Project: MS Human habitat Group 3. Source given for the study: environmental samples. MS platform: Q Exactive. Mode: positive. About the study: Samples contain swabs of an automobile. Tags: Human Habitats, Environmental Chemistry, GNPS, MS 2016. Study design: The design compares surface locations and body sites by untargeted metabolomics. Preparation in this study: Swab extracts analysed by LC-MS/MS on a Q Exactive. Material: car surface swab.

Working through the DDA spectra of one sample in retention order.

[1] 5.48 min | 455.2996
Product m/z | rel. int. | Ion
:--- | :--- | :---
81.0705 | 11 | C6H9+
85.1017 | 28 | C6H13+
87.0446 | 65 | C4H7O2+
89.0602 | 57 | 
93.0703 | 13 | C7H9+
95.0860 | 13 | C7H11+
103.0394 | 100 | C4H7O3+
107.0858 | 11 | C8H11+
109.0651 | 13 | C7H9O+
109.1015 | 10 | C8H13+
121.0650 | 61 | C8H9O+
123.1170 | 10 | C9H15+
131.0704 | 15 | C6H11O3+
133.0860 | 24 | 
135.0804 | 41 | C9H11O+
149.0960 | 18 | C10H13O+
165.0909 | 30 | C10H13O2+
177.0909 | 16 | C11H13O2+
179.1064 | 14 | C11H15O2+
197.1171 | 35 | C11H17O3+
209.1170 | 10 | C12H17O3+
271.1536 | 10 | C14H23O5+ loss of C11H20O2
ID: Ion C25H43O7+, likely [M+H]+ of C25H42O7; structure open.
Ranked candidates for C25H42O7 [M+H]+: CCCCCCCCCc1ccc(OCCOCCOCCOCCOCC(=O)O)cc1 (43%); CCC(C)CCC(CC)c1ccc(OCCOCCOCCOCCOCC(=O)O)cc1 (7%); not listed (50%)

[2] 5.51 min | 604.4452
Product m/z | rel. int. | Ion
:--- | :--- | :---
85.1017 | 29 | C6H13+
87.0446 | 19 | C4H7O2+
89.0602 | 100 | 
90.0635 | 5 | 
103.0394 | 10 | C4H7O3+
121.0649 | 28 | C8H9O+
131.0704 | 8 | C6H11O3+
133.0860 | 74 | 
134.0895 | 5 | 
147.0804 | 11 | C10H11O+
165.0909 | 22 | C10H13O2+
177.1121 | 23 | 
209.1171 | 8 | C12H17O3+
261.2211 | 24 | C18H29O+
262.2243 | 5 | 
305.2471 | 33 | C20H33O2+
306.2504 | 8 | 
349.2733 | 6 | 
447.2585 | 9 | C22H39O9+ loss of C10H23N
587.4155 | 13 | C32H59O9+ loss of NH3
588.4203 | 6 | 
604.4506 | 5 | 
ID: Ion C32H62NO9+, likely [M+NH4]+ of C32H58O9; structure open. Likely class: Phenol ethers.
Ranked candidates for C32H58O9 [M+NH4]+: CCCCCCCCCCc1ccc(OCCOCCOCCOCCOCCOCCOCCOCCO)cc1 (in silico) (14%); not listed (86%)

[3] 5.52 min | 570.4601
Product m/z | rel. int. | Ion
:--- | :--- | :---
85.1017 | 30 | C6H13+
87.0446 | 11 | C4H7O2+
89.0602 | 100 | C4H9O2+
90.0635 | 4 | 
97.1016 | 4 | 
99.1172 | 5 | C7H15+
103.0393 | 7 | C4H7O3+
111.1172 | 4 | 
113.1327 | 4 | 
117.0912 | 6 | C6H13O2+
121.0650 | 5 | C8H9O+
133.0860 | 69 | 
134.0893 | 5 | 
159.0651 | 7 | C7H11O4+
165.0911 | 4 | 
173.0809 | 4 | 
177.1121 | 23 | C8H17O4+
221.1381 | 5 | C10H21O5+
247.2053 | 4 | 
371.2273 | 8 | C16H35O9+ loss of C13H29N
553.4313 | 9 | C29H61O9+ loss of NH3
554.4347 | 4 | 
ID: Ion C29H64NO9+, likely [M+NH4]+ of C29H60O9; structure open. Likely class: Organooxygen compounds.
Ranked candidates for C29H60O9 [M+NH4]+: CCCCCCCCCCCCCOCCOCCOCCOCCOCCOCCOCCOCCO (30%); CC(C)CCCCCCCCCCOCCOCCOCCOCCOCCOCCOCCOCCO (7%); not listed (63%)

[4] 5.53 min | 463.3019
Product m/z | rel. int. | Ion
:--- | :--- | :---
81.0705 | 1 | C6H9+
83.0861 | 1 | C6H11+
85.1017 | 4 | C6H13+
87.0446 | 2 | C4H7O2+
89.0602 | 11 | 
95.0861 | 2 | C7H11+
97.1015 | 1 | C7H13+
103.0394 | 2 | C4H7O3+
109.1015 | 1 | C8H13+
111.0420 | 1 | C4H8NaO2+
123.1170 | 1 | C9H15+
127.0368 | 2 | C4H8NaO3+
133.0860 | 7 | 
177.1122 | 2 | 
199.0942 | 1 | C8H16NaO4+
201.1121 | 1 | C10H17O4+
247.1692 | 1 | C16H23O2+
283.1748 | 1 | 
337.1620 | 2 | C16H26NaO6+ loss of C9H18
377.1934 | 1 | C19H30NaO6+ loss of C6H14
417.2987 | 1 | C24H42NaO4+ loss of CH2O2
463.3026 | 100 | precursor
ID: Ion C25H44NaO6+, likely [M+Na]+ of C25H44O6; structure open. Likely class: Benzene and substituted derivatives. Another ion of the same compound would help confirm this.

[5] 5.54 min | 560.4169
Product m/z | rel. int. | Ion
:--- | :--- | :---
85.1017 | 28 | C6H13+
87.0446 | 14 | C4H7O2+
89.0602 | 100 | 
90.0635 | 5 | 
121.0650 | 37 | C8H9O+
131.0704 | 5 | C6H11O3+
133.0860 | 70 | 
134.0893 | 6 | 
147.0804 | 10 | C10H11O+
165.0909 | 26 | C10H13O2+
177.1122 | 20 | 
209.1171 | 12 | C12H17O3+
227.1274 | 6 | C12H19O4+
261.2212 | 23 | C18H29O+
262.2246 | 5 | 
305.2471 | 28 | C20H33O2+
306.2504 | 7 | 
349.2730 | 7 | 
403.2324 | 20 | C20H35O8+ loss of C10H23N
404.2357 | 6 | 
543.3889 | 18 | C30H55O8+ loss of NH3
544.3920 | 7 | 
ID: Ion C30H58NO8+, likely [M+NH4]+ of C30H54O8; structure open.
